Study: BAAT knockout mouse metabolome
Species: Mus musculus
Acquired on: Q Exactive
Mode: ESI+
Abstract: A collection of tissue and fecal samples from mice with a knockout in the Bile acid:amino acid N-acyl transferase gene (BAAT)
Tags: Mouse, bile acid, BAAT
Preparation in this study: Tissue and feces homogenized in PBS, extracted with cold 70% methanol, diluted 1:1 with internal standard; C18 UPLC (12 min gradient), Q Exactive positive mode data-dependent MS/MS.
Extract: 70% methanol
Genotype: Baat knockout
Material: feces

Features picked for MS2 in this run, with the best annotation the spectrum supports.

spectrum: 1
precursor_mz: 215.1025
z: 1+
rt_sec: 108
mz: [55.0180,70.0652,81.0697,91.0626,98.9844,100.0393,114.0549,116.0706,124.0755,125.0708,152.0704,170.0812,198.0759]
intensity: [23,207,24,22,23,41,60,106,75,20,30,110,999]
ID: C9H15N2O4+; most likely C9H14N2O4 as [M+H]+. No structure assigned. Likely class: Carboxylic acids and derivatives.
Candidates for C9H14N2O4 [M+H]+, with the chance of each: NC(=O)CCC(=O)N1CCCC1C(=O)O (in silico) (0.22); not listed (0.78)

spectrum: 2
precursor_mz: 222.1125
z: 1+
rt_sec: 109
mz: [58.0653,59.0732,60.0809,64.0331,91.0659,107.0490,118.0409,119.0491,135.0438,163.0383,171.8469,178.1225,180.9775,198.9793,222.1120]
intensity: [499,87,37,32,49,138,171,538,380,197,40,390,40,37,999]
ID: Composition C12H16NO3+; not identified further.

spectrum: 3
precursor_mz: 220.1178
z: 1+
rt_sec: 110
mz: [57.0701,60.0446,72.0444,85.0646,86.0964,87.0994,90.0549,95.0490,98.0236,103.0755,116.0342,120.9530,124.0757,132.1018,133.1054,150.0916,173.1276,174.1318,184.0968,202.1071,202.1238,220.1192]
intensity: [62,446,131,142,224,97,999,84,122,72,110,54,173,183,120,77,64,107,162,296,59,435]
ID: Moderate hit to pantothenic acid, CC(C)(CO)C(O)C(=O)NCCC(=O)O; C9H17NO5 as [M+H]+. The formula is firmer than the structure.

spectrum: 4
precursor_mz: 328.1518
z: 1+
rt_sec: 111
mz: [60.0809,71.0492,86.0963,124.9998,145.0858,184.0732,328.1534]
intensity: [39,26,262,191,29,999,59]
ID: Main product ions: 184.0732 C5H15NO4P+, 124.9998 C2H6O4P+, 86.0963 C5H12N+. C12H27NO7P+; most likely C12H26NO7P as [M+H]+. No structure assigned.

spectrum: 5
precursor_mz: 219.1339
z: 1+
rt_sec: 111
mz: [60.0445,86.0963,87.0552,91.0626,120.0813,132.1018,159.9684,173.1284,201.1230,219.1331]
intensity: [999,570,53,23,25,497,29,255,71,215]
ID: Losses: CH2O2 (formic acid (or H2O + CO)) to 173.1284, C3H5NO2 (a serine residue) to 132.1018. Marker ions: 86.0963 leucine/isoleucine immonium. Putatively Serylleucine (C9H18N2O4, [M+H]+): CC(C)CC(NC(=O)C(N)CO)C(=O)O No standard was run, so an isomer is possible.
